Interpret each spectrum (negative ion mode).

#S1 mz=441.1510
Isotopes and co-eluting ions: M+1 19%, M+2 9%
59.0140:4[C2H3O2-] 130.0875:8[C6H12NO2-] 201.0715:34 202.0788:99 203.0871:100 359.1526:5
Call: C19H25N2O10- fits the precursor and fragments; [M-H]- of C19H26N2O10. Structure not assigned. RT = 126 s CE 40.

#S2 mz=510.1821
59.0141:8[C2H3O2-] 201.0716:38 202.0788:100 203.0872:96 205.0741:5 510.1869:4[precursor]
Call: Level 4: C20H32NO14-. RT = 212 s CE 40.

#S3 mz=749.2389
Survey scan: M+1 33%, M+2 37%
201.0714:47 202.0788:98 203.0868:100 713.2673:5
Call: Formula only (level 4): ion C23H43F2N4O21-; adduct uncertain. RT = 271 s CE 40.

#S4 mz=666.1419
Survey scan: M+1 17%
78.9592:45[O3P-] 140.0121:46[C2H7NO4P-] 152.9967:11 201.0720:24 202.0788:63 203.0873:62 214.0490:100 272.9442:6 315.9857:4 451.0834:44[C15H19N2O14-]
Call: Level 4: C19H35N5O17P2 | [M-H]-. RT = 292 s CE 40.

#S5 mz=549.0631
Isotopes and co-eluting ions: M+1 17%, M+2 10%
78.9594:11[O3P-] 140.0123:13[C2H7NO4P-] 201.0718:41 202.0788:100 203.0871:95 214.0493:36[C5H13NO6P-]
Call: Formula only (level 4): C14H24N4O15P2, [M-H]-. RT = 294 s CE 40.

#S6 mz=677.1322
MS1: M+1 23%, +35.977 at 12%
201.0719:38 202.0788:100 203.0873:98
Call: Level 4: C23H29ClF3N4O14-. RT = 298 s CE 40.

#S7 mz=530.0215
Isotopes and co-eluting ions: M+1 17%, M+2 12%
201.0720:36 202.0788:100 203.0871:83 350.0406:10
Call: C14H18N3O15P2- fits the precursor and fragments; [M-H]- of C14H19N3O15P2. Structure not assigned. RT = 301 s CE 40.

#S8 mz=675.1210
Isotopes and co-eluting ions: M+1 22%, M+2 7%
78.9592:18[O3P-] 96.9698:6[H2O4P-] 128.0356:10 143.0469:5 150.0174:11 167.0440:8 181.0599:13 201.0717:17 202.0788:43 203.0872:38 207.0387:6 221.0556:5 238.0817:11 250.0818:5 294.0719:6 306.0777:10 328.0590:100 346.0555:14
Call: Formula only (level 4): C22H26FN8O14P, [M-H]-. RT = 303 s CE 40.

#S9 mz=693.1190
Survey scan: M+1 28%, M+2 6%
78.9591:100[O3P-] 96.9697:31[H2O4P-] 134.0474:14[C5H4N5-] 150.9805:4 201.0712:6 202.0788:13 203.0869:14 346.0562:96
Call: Composition C20H27N10O14P2-; not identified further. RT = 304 s CE 40.

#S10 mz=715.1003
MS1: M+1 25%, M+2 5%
78.9591:100[O3P-] 96.9698:32[H2O4P-] 134.0475:12 201.0715:44 202.0788:88 203.0869:90 211.0020:6 346.0564:70 448.0041:23
Call: Composition C20H26N10NaO14P2-; not identified further. Another ion of the same compound would help confirm this. RT = 304 s CE 40.

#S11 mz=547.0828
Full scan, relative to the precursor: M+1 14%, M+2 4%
78.9591:32[O3P-] 110.9854:30[CH4O4P-] 201.0714:12 202.0788:26 203.0869:25 241.0121:11[C6H10O8P-] 273.0384:100[C7H14O9P-]
Call: Composition C14H29O18P2-; not identified further. RT = 310 s CE 40.

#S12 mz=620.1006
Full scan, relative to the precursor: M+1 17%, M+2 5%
78.9592:81[O3P-] 96.9696:18[H2O4P-] 110.9856:16[CH4O4P-] 134.0474:9[C5H4N5-] 201.0715:42 202.0788:100 203.0513:4 203.0874:88 241.0117:6[C6H10O8P-] 273.0388:58 346.0561:60
Call: Level 4: C17H29N5O16P2 | [M-H]-. RT = 310 s CE 40.

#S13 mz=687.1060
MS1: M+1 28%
78.9592:31[O3P-] 134.0477:18[C5H4N5-] 158.9258:12 201.0717:51 202.0788:98 203.0871:100 272.9576:4 328.0461:17 408.0134:4 540.0535:48
Call: C20H29N6O17P2- fits the precursor and fragments; [M-H]- of C20H30N6O17P2. Structure not assigned. RT = 311 s CE 40.

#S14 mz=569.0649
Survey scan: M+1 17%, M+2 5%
78.9591:27[O3P-] 110.9853:33 202.0788:8 203.0868:9 241.0119:13 273.0382:100 569.0655:6[precursor]
Call: Composition C14H28NaO18P2-; not identified further. Another ion of the same compound would help confirm this. RT = 311 s CE 40.

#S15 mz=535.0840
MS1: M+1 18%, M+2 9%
78.9592:11[O3P-] 201.0714:50 202.0788:99 203.0871:100
Call: Level 4: C14H26N4O14P2 | [M-H]-. RT = 315 s CE 40.

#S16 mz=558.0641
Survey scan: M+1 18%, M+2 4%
62.0080:5 78.9591:100[O3P-] 96.9696:37[H2O4P-] 134.0470:10[C5H4N5-] 150.9801:6[C3H4O5P-] 158.9257:22 192.9911:6 201.0714:32 202.0788:70 203.0869:73 211.0027:13 272.9563:6 290.9676:4[C5H9O10P2-] 346.0559:98[C10H13N5O7P-] 408.0132:8 558.0642:97[precursor]
Call: Tentative: Adenosine 5'-diphosphoribose (C15H23N5O14P2, [M-H]-), Nc1ncnc2c1ncn2C1OC(COP(=O)(O)OP(=O)(O)OCC2OC(O)C(O)C2O)C(O)C1O, or a close isomer. Alternative with the same formula: Nc1ncnc2c1ncn2C1OC(COP(=O)(O)OP(=O)(O)OCC(O)C(O)C(O)C=O)C(O)C1O. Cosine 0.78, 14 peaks. RT = 324 s CE 30.

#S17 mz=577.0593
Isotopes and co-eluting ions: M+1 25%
78.9592:52[O3P-] 96.9698:17[H2O4P-] 135.0318:10 201.0714:54 202.0788:100 203.0869:93 211.0016:6[C5H8O7P-] 347.0401:44[C16H11O9-]
Call: Best formula C21H23O17P as [M-H]-; not identified further. RT = 327 s CE 40.

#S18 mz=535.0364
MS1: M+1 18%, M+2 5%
78.9592:100[O3P-] 96.9698:42[H2O4P-] 111.0201:10[C4H3N2O2-] 138.9803:4[C2H4O5P-] 158.9256:17 201.0716:12 202.0788:26 203.0873:24 211.0016:15[C5H8O7P-] 272.9568:7[C5H7O9P2-] 290.9676:5[C5H9O10P2-] 323.0292:86[C9H12N2O9P-] 384.9854:7[C9H11N2O11P2-] 535.0374:26[precursor]
Call: Putatively UDP-xylose (C14H22N2O16P2, [M-H]-): O=c1ccn(C2OC(COP(=O)(O)OP(=O)(O)OC3OCC(O)C(O)C3O)C(O)C2O)c(=O)[nH]1 Isomers are not excluded. RT = 336 s CE 40.

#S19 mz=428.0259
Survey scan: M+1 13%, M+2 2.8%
78.9591:100[O3P-] 96.9697:28[H2O4P-] 110.0360:30[C4H4N3O-] 122.9854:41[C2H4O4P-] 150.9805:4[C3H4O5P-] 158.9253:6 192.9909:5[C5H6O6P-] 201.0714:26 202.0788:47 203.0873:47 304.0345:58[C9H11N3O7P-] 428.0266:56[precursor]
Call: Ion C11H16N3O11P2-, likely [M-H]- of C11H17N3O11P2; structure open. RT = 336 s CE 40.
Possible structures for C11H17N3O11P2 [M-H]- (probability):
0.22 C=COP(=O)(O)OP(=O)(O)OCC1OC(n2ccc(N)nc2=O)C(O)C1O (in silico)
0.78 other

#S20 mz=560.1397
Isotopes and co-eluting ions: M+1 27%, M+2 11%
59.0141:8[C2H3O2-] 80.9654:10[HO3S-] 96.0094:18[C4H2NO2-] 96.9601:28[HO4S-] 113.0357:34[C4H5N2O2-] 179.0467:14[C8H7N2O3-] 196.0732:26[C8H10N3O3-] 201.0714:42 202.0788:100 203.0871:90 214.0830:15[C8H12N3O4-] 225.0071:26[C6H9O7S-] 285.0299:8 345.0516:7 462.1778:15 480.1824:17[C18H30N3O12-] 543.1167:8 560.1409:79[precursor]
Call: Formula only (level 4): ion C18H30N3O15S-; adduct uncertain. RT = 338 s CE 40.

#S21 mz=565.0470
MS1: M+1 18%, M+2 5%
78.9591:100[O3P-] 96.9697:33[H2O4P-] 111.0199:6[C4H3N2O2-] 158.9255:13 201.0709:6 202.0788:13 203.0869:13 211.0017:5[C5H8O7P-] 241.0119:9[C6H10O8P-] 323.0286:50[C9H12N2O9P-] 384.9841:6[C9H11N2O11P2-] 565.0463:4[precursor]
Call: Uridine diphosphate glucose, C15H24N2O17P2, [M-H]-, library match (level 2). SMILES O=c1ccn(C2OC(COP(=O)(O)OP(=O)(O)OC3OC(CO)C(O)C(O)C3O)C(O)C2O)c(=O)[nH]1 Isomers are not excluded. RT = 339 s CE 50.

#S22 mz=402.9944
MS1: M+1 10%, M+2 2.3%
78.9592:100[O3P- metaphosphate] 96.9697:6[H2O4P- dihydrogen phosphate] 111.0202:20[C4H3N2O2-] 158.9256:43 201.0716:6 202.0788:14 203.0873:14 272.9577:5[C5H7O9P2-] 305.0184:5[C9H10N2O8P-] 384.9852:7[C9H11N2O11P2-] 402.9954:12[precursor]
Call: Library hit: Uridine 5'-diphosphate; C9H14N2O12P2; [M-H]-; O=c1ccn(C2OC(COP(=O)(O)OP(=O)(O)O)C(O)C2O)c(=O)[nH]1. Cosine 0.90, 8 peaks. RT = 340 s CE 50.

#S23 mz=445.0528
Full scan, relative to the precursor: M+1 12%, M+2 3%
78.9591:100[O3P- metaphosphate] 96.9697:16[H2O4P- dihydrogen phosphate] 158.9255:11 201.0716:4 201.9677:13[C2H6NO6P2-] 202.0788:9 203.0871:8 272.9570:5[C5H7O9P2-] 322.0445:5[C9H13N3O8P-] 384.0002:11[C9H12N3O10P2-] 445.0533:40[precursor]
Call: Cdp-ethanolamine, C11H20N4O11P2, [M-H]-, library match (level 2). SMILES NCCOP(=O)(O)OP(=O)(O)OCC1OC(n2ccc(N)nc2=O)C(O)C1O Regioisomers cannot be ruled out by MS2. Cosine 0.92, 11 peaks. RT = 345 s CE 40.

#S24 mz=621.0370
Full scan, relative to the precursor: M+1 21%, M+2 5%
78.9591:100[O3P-] 96.9696:22[H2O4P-] 111.0200:16[C4H3N2O2-] 158.9257:45 192.9911:4[C5H6O6P-] 201.0713:46 202.0788:80 203.0870:90 272.9593:9 297.0020:34[C8H10O10P-] 323.0285:28[C9H12N2O9P-] 384.9861:5 402.9949:29[C9H13N2O12P2-] 621.0393:10[precursor]
Call: Composition C17H23N2O19P2-; not identified further. RT = 346 s CE 40.

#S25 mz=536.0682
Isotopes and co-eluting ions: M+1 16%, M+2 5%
78.9591:28[O3P-] 96.9696:9[H2O4P-] 201.0715:58 202.0788:94 203.0869:100 322.0449:16[C9H13N3O8P-] 536.0707:8[precursor]
Call: Best formula C14H25N3O15P2 as [M-H]-; not identified further. RT = 356 s CE 40.

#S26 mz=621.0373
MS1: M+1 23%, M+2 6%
78.9592:40[O3P-] 96.9698:10[H2O4P-] 111.0205:10[C4H3N2O2-] 158.9258:30 192.9917:5[C5H6O6P-] 201.0715:50 202.0788:100 203.0871:99 272.9582:6[CH5O16-] 323.0302:7 384.9818:4[C10H10O14P-] 402.9952:24 621.0364:6[precursor]
Call: Ion C17H23N2O19P2-, likely [M-H]- of C17H24N2O19P2; structure open. RT = 366 s CE 40.
Possible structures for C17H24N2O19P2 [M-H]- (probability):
0.07 CC(=O)OC1C(C(=O)O)OC(OP(=O)(O)OP(=O)(O)OCC2OC(n3ccc(=O)[nH]c3=O)C(O)C2O)C(O)C1O (in silico)
0.06 CC(=O)OC1C(OP(=O)(O)OP(=O)(O)OCC2OC(n3ccc(=O)[nH]c3=O)C(O)C2O)OC(C(=O)O)C(O)C1O (in silico)
0.87 other

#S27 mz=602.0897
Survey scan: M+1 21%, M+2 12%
201.0715:47 202.0788:100 203.0871:94 221.0064:16[C3H10O9P-] 494.1059:8 602.0912:4[precursor]
Call: Level 4: C17H27N5O15P2 | [M-H]-. RT = 371 s CE 40.

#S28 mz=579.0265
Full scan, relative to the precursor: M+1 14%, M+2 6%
78.9591:26[O3P-] 96.9697:5[H2O4P-] 111.0204:6[C4H3N2O2-] 158.9251:14 201.0715:50 202.0788:100 203.0872:93 254.9928:4 323.0300:7[C7H17O10P2-] 402.9947:18[C9H13N2O12P2-] 579.0266:5[precursor]
Call: Ion C15H21N2O18P2-, likely [M-H]- of C15H22N2O18P2; structure open. RT = 384 s CE 40.
Possible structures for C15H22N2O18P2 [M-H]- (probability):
0.30 Uridine 5'-diphosphoglucuronic acid, O=C(O)C1OC(OP(=O)(O)OP(=O)(O)OCC2OC(n3ccc(=O)[nH]c3=O)C(O)C2O)C(O)C(O)C1O
0.07 O=CC(O)C(O)C(O)C(OP(=O)(OCC1OC(n2ccc(=O)[nH]c2=O)C(O)C1O)OP(=O)(O)O)C(=O)O
0.07 O=CC(O)C(O)C(O)C(O)C(=O)OP(=O)(OCC1OC(n2ccc(=O)[nH]c2=O)C(O)C1O)OP(=O)(O)O
0.06 O=CC(OP(=O)(OCC1OC(n2ccc(=O)[nH]c2=O)C(O)C1O)OP(=O)(O)O)C(O)C(O)C(O)C(=O)O
0.05 O=C(OP(=O)(OCC1OC(n2ccc(=O)[nH]c2=O)C(O)C1O)OP(=O)(O)O)C1OC(O)C(O)C(O)C1O
0.45 other

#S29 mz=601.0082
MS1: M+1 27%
78.9591:15[O3P-] 201.0714:52 202.0788:100 203.0869:98 312.9509:5 424.9738:16 601.0023:5[precursor]
Call: Ion C15H20N2NaO18P2-, likely [M+Na-2H]- of C15H22N2O18P2; structure open. Another ion of the same compound would help confirm this. RT = 387 s CE 40.

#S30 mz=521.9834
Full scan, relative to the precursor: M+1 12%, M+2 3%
78.9591:54[O3P- metaphosphate] 150.0422:10[C5H4N5O-] 158.9256:100 176.9361:12 201.0714:9 202.0788:20 203.0869:18 238.8920:5 272.9570:5[C5H7O9P2-] 424.0073:29[C10H12N5O10P2-] 442.0160:7 521.9838:21[precursor]
Call: Putatively Guanosine triphosphate (C10H16N5O14P3, [M-H]-): Nc1nc(=O)c2ncn(C3OC(COP(=O)(O)OP(=O)(O)OP(=O)(O)O)C(O)C3O)c2[nH]1. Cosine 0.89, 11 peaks. RT = 428 s CE 40.

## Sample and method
Instrument: Thermo Orbitrap Exploris 120
Preparation in this study: Colon (25 mg) homogenised in cold 80% methanol, dried, reconstituted; HILIC ( Premier ZHILIC) on Orbitrap Exploris 120, negative ESI, m/z 70-1050, pooled QC runs.
Run details: run type: pooled QC; chromatography: HILIC; Premier ZHILIC column (2.1 × 100 mm, 1.7 μm); material: Colon
Dataset: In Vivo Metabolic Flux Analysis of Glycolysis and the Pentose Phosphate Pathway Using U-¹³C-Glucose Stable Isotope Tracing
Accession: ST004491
